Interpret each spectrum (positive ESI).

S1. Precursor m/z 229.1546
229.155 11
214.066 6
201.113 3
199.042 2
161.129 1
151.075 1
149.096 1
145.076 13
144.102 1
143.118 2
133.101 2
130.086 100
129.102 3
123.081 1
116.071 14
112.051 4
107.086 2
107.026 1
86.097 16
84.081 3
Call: Ion C11H21N2O3+, likely [M+H]+ of C11H20N2O3; structure open. Class: Carboxylic acids and derivatives. tR 2.8 min.
Fragment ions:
- 86.097 = C5H12N+
- 116.071 = C5H10NO2+
- 130.086 = C6H12NO2+ (loss of C5H9NO)
- 145.076 = C9H9N2+ (loss of C2H12O3)
- 229.155 = C11H21N2O3+ (precursor)

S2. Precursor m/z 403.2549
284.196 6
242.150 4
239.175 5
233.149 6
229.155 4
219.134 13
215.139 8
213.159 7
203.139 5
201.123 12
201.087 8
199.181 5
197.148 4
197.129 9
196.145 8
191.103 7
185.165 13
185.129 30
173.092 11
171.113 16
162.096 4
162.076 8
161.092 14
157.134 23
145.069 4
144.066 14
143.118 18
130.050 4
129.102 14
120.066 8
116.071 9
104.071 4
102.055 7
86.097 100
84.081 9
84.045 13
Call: Ion C18H35N4O6+, likely [M+H]+ of C18H34N4O6; structure open. tR 2.8 min.
Fragment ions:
- 84.045 = C4H6NO+
- 84.081 = C5H10N+
- 86.097 = C5H12N+
- 102.055 = C4H8NO2+
- 104.071 = C4H10NO2+
- 116.071 = C5H10NO2+
- 120.066 = C4H10NO3+
- 129.102 = C6H13N2O+
- 130.050 = C5H8NO3+
- 143.118 = C7H15N2O+
- 144.066 = C6H10NO3+
- 157.134 = C8H17N2O+
- 161.092 = C6H13N2O3+
- 162.076 = C6H12NO4+
- 171.113 = C8H15N2O2+
- 173.092 = C7H13N2O3+
- 185.129 = C9H17N2O2+
- 185.165 = C10H21N2O+
- 191.103 = C7H15N2O4+
- 196.145 = C10H18N3O+
- 197.129 = C10H17N2O2+
- 199.181 = C11H23N2O+
- 201.087 = C8H13N2O4+
- 201.123 = C9H17N2O3+
- 203.139 = C9H19N2O3+
- 213.159 = C11H21N2O2+
- 215.139 = C10H19N2O3+
- 219.134 = C9H19N2O4+
- 229.155 = C11H21N2O3+
- 233.149 = C10H21N2O4+
- 239.175 = C13H23N2O2+
- 242.150 = C11H20N3O3+
- 284.196 = C14H26N3O3+

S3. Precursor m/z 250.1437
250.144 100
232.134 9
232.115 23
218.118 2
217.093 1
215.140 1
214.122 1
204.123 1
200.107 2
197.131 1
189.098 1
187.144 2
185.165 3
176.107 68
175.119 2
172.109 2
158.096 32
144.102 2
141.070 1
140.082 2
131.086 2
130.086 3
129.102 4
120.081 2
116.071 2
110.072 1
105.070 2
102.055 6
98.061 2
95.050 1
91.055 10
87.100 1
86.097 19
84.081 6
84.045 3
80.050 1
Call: Ion formula C14H20NO3+; adduct and structure open. tR 2.9 min.
Fragment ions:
- 84.081 = C5H10N+
- 86.097 = C5H12N+
- 91.055 = C7H7+
- 102.055 = C4H8NO2+
- 158.096 = C11H12N+ (loss of C3H8O3)
- 176.107 = C11H14NO+ (loss of C3H6O2)
- 232.134 = C14H18NO2+ (loss of H2O)
- 250.144 = C14H20NO3+ (precursor)

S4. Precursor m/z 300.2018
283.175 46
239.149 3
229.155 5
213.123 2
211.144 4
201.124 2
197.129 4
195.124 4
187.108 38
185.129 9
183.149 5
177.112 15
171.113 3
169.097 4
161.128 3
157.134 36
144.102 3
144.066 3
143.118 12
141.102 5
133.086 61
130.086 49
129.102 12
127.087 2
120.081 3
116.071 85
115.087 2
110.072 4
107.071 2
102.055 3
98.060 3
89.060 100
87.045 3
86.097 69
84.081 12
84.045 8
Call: Ion formula C12H30NO7+; adduct and structure open. tR 3.1 min.
Fragment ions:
- 89.060 = C4H9O2+
- 283.175 = C12H27O7+ (loss of NH3)

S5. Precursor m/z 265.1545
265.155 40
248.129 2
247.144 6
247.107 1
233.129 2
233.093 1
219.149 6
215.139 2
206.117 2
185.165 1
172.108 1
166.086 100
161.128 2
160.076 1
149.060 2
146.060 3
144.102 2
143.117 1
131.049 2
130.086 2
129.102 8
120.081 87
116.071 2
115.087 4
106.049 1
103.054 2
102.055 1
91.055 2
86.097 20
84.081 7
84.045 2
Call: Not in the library, but it fragments like Glycyl-L-phenylalanine (NCC(=O)NC(Cc1ccccc1)C(=O)O) offset by +42.0470 = +C3H6. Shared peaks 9, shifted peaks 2. Likely C14H20N2O3, observed as [M+H]+. The scaffold is a hypothesis. tR 3.3 min.
Fragment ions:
- 84.081 = C5H10N+
- 86.097 = C5H12N+
- 91.055 = C7H7+
- 103.054 = C8H7+
- 120.081 = C8H10N+
- 129.102 = C6H13N2O+
- 131.049 = C9H7O+
- 146.060 = C9H8NO+
- 149.060 = C9H9O2+
- 166.086 = C9H12NO2+ (loss of C5H9NO)
- 219.149 = C13H19N2O+ (loss of CH2O2)
- 247.144 = C14H19N2O2+ (loss of H2O)
- 248.129 = C14H18NO3+ (loss of NH3)
- 265.155 = C14H21N2O3+ (precursor)

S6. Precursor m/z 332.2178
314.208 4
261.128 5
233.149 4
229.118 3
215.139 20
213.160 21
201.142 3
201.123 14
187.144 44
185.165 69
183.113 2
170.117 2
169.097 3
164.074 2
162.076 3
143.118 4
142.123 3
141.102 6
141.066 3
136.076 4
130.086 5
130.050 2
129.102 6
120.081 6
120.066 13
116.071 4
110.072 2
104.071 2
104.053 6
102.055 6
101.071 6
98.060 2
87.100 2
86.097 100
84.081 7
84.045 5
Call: Ion C15H30N3O5+, likely [M+H]+ of C15H29N3O5; structure open. tR 3.0 min.
Fragment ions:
- 84.045 = C4H6NO+
- 84.081 = C5H10N+
- 86.097 = C5H12N+
- 101.071 = C4H9N2O+
- 102.055 = C4H8NO2+
- 120.066 = C4H10NO3+
- 120.081 = C8H10N+
- 129.102 = C6H13N2O+
- 130.086 = C6H12NO2+
- 136.076 = C8H10NO+
- 141.102 = C7H13N2O+
- 143.118 = C7H15N2O+
- 185.165 = C10H21N2O+
- 187.144 = C9H19N2O2+
- 201.123 = C9H17N2O3+
- 213.160 = C11H21N2O2+
- 215.139 = C10H19N2O3+
Structure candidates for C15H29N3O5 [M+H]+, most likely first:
- Leu-Val-Thr, CC(C)CC(N)C(=O)NC(C(=O)NC(C(=O)O)C(C)O)C(C)C: 9%
- Val-Leu-Thr, CC(C)CC(NC(=O)C(N)C(C)C)C(=O)NC(C(=O)O)C(C)O: 5%
- Ile-Val-Thr, CCC(C)C(N)C(=O)NC(C(=O)NC(C(=O)O)C(C)O)C(C)C: 4%
- not listed: 82%

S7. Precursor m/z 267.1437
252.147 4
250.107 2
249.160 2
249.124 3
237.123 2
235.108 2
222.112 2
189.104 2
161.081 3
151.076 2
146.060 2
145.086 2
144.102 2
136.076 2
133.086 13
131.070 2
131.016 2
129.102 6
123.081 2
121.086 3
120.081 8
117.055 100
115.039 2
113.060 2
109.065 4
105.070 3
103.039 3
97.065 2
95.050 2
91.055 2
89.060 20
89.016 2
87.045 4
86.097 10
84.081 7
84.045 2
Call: Ion C11H23O7+, likely [M+H]+ of C11H22O7; structure open. Class: Carboxylic acids and derivatives. tR 3.3 min.
Fragment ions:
- 89.060 = C4H9O2+
- 109.065 = C7H9O+
- 117.055 = C5H9O3+
Structure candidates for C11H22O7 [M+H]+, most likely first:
- COC(=O)COCCOCCOCCOCCO: 22%
- not listed: 78%

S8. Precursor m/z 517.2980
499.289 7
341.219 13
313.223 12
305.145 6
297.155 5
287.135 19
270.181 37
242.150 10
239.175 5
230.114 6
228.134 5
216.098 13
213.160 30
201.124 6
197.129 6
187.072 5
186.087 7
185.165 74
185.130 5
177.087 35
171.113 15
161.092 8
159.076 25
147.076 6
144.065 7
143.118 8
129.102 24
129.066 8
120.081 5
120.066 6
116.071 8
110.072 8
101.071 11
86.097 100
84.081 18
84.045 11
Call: Ion C22H41N6O8+, likely [M+H]+ of C22H40N6O8; structure open. Class: Carboxylic acids and derivatives. tR 2.8 min.
Fragment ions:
- 84.045 = C4H6NO+
- 84.081 = C5H10N+
- 86.097 = C5H12N+
- 101.071 = C4H9N2O+
- 110.072 = C5H8N3+
- 116.071 = C5H10NO2+
- 120.066 = C4H10NO3+
- 120.081 = C8H10N+
- 129.066 = C5H9N2O2+
- 129.102 = C6H13N2O+
- 143.118 = C7H15N2O+
- 144.065 = C6H10NO3+
- 147.076 = C5H11N2O3+
- 159.076 = C6H11N2O3+
- 161.092 = C6H13N2O3+
- 171.113 = C8H15N2O2+
- 177.087 = C6H13N2O4+
- 185.165 = C10H21N2O+
- 186.087 = C7H12N3O3+
- 187.072 = C7H11N2O4+
- 197.129 = C10H17N2O2+
- 201.124 = C9H17N2O3+
- 213.160 = C11H21N2O2+
- 216.098 = C8H14N3O4+
- 228.134 = C10H18N3O3+
- 230.114 = C9H16N3O4+
- 239.175 = C13H23N2O2+
- 242.150 = C11H20N3O3+
- 270.181 = C13H24N3O3+
- 287.135 = C11H19N4O5+
- 305.145 = C11H21N4O6+
- 313.223 = C15H29N4O3+
- 341.219 = C16H29N4O4+
- 499.289 = C22H39N6O7+ (loss of H2O)

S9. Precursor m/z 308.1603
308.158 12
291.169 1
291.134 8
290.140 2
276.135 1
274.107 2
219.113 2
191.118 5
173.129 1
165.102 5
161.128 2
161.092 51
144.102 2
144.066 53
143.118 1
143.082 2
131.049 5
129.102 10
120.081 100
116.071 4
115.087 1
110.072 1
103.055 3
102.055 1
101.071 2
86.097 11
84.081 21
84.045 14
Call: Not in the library, but it fragments like Phe-Gln (NC(=O)CCC(NC(=O)C(N)Cc1ccccc1)C(=O)O) offset by +14.0157 = +CH2. 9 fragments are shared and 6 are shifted. Formula C15H21N3O4, [M+H]+. Suggests one more CH2 (methylated form or homolog). Treat the relationship as a lead only. tR 2.9 min.
Fragment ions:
- 84.045 = C4H6NO+
- 84.081 = C5H10N+
- 86.097 = C5H12N+
- 101.071 = C4H9N2O+
- 115.087 = C5H11N2O+
- 120.081 = C8H10N+
- 129.102 = C6H13N2O+
- 131.049 = C9H7O+
- 143.118 = C7H15N2O+
- 144.066 = C6H10NO3+
- 144.102 = C7H14NO2+
- 161.092 = C6H13N2O3+
- 161.128 = C7H17N2O2+
- 165.102 = C9H13N2O+
- 191.118 = C11H15N2O+
- 219.113 = C12H15N2O2+ (loss of C3H7NO2)
- 276.135 = C14H18N3O3+ (loss of CH4O)
- 291.134 = C15H19N2O4+ (loss of NH3)
- 308.158 = C15H22N3O4+ (precursor)

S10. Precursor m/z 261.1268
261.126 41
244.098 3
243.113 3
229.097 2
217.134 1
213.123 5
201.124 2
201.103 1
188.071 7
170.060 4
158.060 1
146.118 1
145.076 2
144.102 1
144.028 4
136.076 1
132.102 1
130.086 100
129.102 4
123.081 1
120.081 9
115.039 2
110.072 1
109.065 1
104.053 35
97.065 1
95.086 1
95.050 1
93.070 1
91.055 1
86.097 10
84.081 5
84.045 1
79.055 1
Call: Ion C11H21N2O3S+, likely [M+H]+ of C11H20N2O3S; structure open. Class: Carboxylic acids and derivatives. tR 3.3 min.
Fragment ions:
- 84.081 = C5H10N+
- 86.097 = C5H12N+
- 104.053 = C4H10NS+
- 120.081 = C8H10N+
- 129.102 = C6H13N2O+
- 130.086 = C6H12NO2+
- 213.123 = C10H17N2O3+ (loss of CH4S)
- 261.126 = C11H21N2O3S+ (precursor)

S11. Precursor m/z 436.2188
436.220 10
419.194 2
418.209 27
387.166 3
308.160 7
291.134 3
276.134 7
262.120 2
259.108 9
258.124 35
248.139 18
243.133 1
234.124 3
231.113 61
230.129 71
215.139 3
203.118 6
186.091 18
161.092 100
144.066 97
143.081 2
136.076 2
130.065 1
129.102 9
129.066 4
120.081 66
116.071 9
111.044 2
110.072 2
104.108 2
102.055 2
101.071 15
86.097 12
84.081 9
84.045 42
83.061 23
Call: Ion C20H30N5O6+, likely [M+H]+ of C20H29N5O6; structure open. Class: Polypeptides. tR 3.2 min.
Fragment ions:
- 83.061 = C4H7N2+
- 84.045 = C4H6NO+
- 84.081 = C5H10N+
- 86.097 = C5H12N+
- 101.071 = C4H9N2O+
- 116.071 = C5H10NO2+
- 120.081 = C8H10N+
- 129.066 = C5H9N2O2+
- 129.102 = C6H13N2O+
- 144.066 = C6H10NO3+
- 161.092 = C6H13N2O3+
- 186.091 = C12H12NO+
- 203.118 = C12H15N2O+
- 230.129 = C13H16N3O+
- 231.113 = C13H15N2O2+
- 248.139 = C13H18N3O2+
- 258.124 = C14H16N3O2+
- 259.108 = C14H15N2O3+
- 276.134 = C14H18N3O3+
- 308.160 = C15H22N3O4+
- 418.209 = C20H28N5O5+ (loss of H2O)
- 436.220 = C20H30N5O6+ (precursor)
Structure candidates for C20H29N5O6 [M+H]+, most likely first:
- COC(=O)C(CCC(N)=O)NC(=O)C(Cc1ccccc1)NC(=O)C(N)CCC(N)=O (in silico): 17%
- not listed: 83%

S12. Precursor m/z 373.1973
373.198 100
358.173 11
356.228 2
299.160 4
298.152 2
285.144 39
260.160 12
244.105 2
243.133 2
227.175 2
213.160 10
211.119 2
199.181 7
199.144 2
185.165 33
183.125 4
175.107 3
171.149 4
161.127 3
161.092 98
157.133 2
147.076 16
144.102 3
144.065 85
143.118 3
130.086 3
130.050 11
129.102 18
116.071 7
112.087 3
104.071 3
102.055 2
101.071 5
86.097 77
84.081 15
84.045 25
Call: Ion C17H29N2O7+, likely [M+H]+ of C17H28N2O7; structure open. Class: Carboxylic acids and derivatives. tR 2.7 min.
Fragment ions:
- 84.045 = C4H6NO+
- 84.081 = C5H10N+
- 86.097 = C5H12N+
- 101.071 = C4H9N2O+
- 116.071 = C5H10NO2+
- 129.102 = C6H13N2O+
- 130.050 = C5H8NO3+
- 144.065 = C6H10NO3+
- 147.076 = C5H11N2O3+
- 161.092 = C6H13N2O3+
- 171.149 = C9H19N2O+
- 185.165 = C10H21N2O+
- 199.181 = C11H23N2O+
- 213.160 = C11H21N2O2+
- 285.144 = C13H21N2O5+ (loss of C4H8O2)
- 358.173 = C16H26N2O7+•
- 373.198 = C17H29N2O7+ (precursor)

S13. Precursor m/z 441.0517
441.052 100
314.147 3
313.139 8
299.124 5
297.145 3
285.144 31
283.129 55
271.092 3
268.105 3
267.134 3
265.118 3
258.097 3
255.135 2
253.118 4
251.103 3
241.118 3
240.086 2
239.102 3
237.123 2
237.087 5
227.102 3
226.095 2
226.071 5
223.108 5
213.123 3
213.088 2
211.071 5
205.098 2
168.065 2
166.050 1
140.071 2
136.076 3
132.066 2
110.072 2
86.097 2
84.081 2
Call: No annotation. tR 2.7 min.

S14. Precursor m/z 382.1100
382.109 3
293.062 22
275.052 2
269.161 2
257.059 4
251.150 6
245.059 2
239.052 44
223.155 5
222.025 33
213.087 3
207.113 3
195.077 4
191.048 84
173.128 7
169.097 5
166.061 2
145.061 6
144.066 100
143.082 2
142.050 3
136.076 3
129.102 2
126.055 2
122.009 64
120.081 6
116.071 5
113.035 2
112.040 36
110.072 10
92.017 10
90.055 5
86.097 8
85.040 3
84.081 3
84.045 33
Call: Ion C13H24N3O6S2+, likely [M+H]+ of C13H23N3O6S2; structure open. Class: Carboxylic acids and derivatives. tR 3.3 min.
Fragment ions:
- 84.045 = C4H6NO+
- 86.097 = C5H12N+
- 90.055 = C3H8NO2+
- 92.017 = C2H6NOS+
- 110.072 = C5H8N3+
- 112.040 = C5H6NO2+
- 116.071 = C5H10NO2+
- 120.081 = C8H10N+
- 144.066 = C6H10NO3+
- 145.061 = C5H9N2O3+
- 169.097 = C8H13N2O2+
- 173.128 = C8H17N2O2+
- 191.048 = C6H11N2O3S+
- 222.025 = C7H12NO3S2+
- 239.052 = C7H15N2O3S2+
- 257.059 = C10H13N2O4S+
- 293.062 = C10H17N2O4S2+ (loss of C3H7NO2)
- 382.109 = C13H24N3O6S2+ (precursor)

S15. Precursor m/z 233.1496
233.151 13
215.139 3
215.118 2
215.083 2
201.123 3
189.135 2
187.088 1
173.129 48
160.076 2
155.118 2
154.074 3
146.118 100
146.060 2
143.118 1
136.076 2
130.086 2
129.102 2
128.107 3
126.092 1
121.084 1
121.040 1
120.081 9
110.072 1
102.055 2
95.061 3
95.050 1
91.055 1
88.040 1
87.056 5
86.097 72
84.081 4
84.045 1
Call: Ion C10H21N2O4+, likely [M+H]+ of C10H20N2O4; structure open. Class: Carboxylic acids and derivatives. tR 3.1 min.
Fragment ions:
- 86.097 = C5H12N+
- 87.056 = C3H7N2O+
- 120.081 = C8H10N+
- 146.118 = C7H16NO2+ (loss of C3H5NO2)
- 173.129 = C8H17N2O2+ (loss of C2H4O2)
- 233.151 = C10H21N2O4+ (precursor)
Structure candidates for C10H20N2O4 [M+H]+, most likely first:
- CCC(C)C(NC(=O)C(N)CO)C(=O)OC (in silico): 12%
- not listed: 88%

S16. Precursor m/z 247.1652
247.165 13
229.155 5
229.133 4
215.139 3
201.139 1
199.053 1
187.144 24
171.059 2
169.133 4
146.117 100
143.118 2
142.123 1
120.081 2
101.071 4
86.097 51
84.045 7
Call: Ion C11H23N2O4+, likely [M+H]+ of C11H22N2O4; structure open. Class: Carboxylic acids and derivatives. tR 3.5 min.
Fragment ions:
- 84.045 = C4H6NO+
- 86.097 = C5H12N+
- 146.117 = C7H16NO2+
- 187.144 = C9H19N2O2+ (loss of C2H4O2)
- 229.155 = C11H21N2O3+ (loss of H2O)
- 247.165 = C11H23N2O4+ (precursor)
Structure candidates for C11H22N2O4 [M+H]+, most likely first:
- CCC(C)C(NC(=O)C(N)C(C)O)C(=O)OC (in silico): 7%
- COC(=O)C(CC(C)C)NC(=O)C(N)C(C)O (in silico): 6%
- not listed: 87%

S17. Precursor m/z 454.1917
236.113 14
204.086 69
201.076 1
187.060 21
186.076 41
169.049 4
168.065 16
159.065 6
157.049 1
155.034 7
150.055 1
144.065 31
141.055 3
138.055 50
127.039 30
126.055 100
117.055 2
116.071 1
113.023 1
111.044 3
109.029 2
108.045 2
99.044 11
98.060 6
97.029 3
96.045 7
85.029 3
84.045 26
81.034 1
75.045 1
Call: Ion formula C18H32NO12+; adduct and structure open. Class: Organooxygen compounds. tR 2.8 min.
Fragment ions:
- 84.045 = C4H6NO+
- 96.045 = C5H6NO+
- 98.060 = C5H8NO+
- 99.044 = C5H7O2+
- 126.055 = C6H8NO2+
- 127.039 = C6H7O3+
- 138.055 = C7H8NO2+
- 144.065 = C6H10NO3+
- 155.034 = C7H7O4+
- 159.065 = C7H11O4+
- 168.065 = C8H10NO3+
- 186.076 = C8H12NO4+
- 187.060 = C8H11O5+
- 204.086 = C8H14NO5+
- 236.113 = C9H18NO6+

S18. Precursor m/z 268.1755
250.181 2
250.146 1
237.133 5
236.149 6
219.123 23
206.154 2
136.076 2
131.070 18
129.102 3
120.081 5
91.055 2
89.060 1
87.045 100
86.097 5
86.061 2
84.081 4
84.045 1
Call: Ion C11H26NO6+, likely [M+NH4]+ of C11H22O6; structure open. tR 3.5 min.
Fragment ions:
- 87.045 = C4H7O2+
- 131.070 = C6H11O3+
- 219.123 = C10H19O5+ (loss of CH7NO)
- 236.149 = C10H22NO5+ (loss of CH4O)
- 237.133 = C10H21O6+ (loss of CH5N)
Structure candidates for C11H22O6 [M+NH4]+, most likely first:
- methyl 3-[2-[2-(2-methoxyethoxy)ethoxy]ethoxy]propanoate, COCCOCCOCCOCCC(=O)OC: 12%
- not listed: 88%

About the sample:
Source given for the study: environmental samples
Mass spectrometer: Q Exactive
Preparation in this study: Seawater organic matter extracted (PPL solid phase extraction); LC-MS/MS on Q Exactive, positive mode, DDA versus IODA acquisition.
Sample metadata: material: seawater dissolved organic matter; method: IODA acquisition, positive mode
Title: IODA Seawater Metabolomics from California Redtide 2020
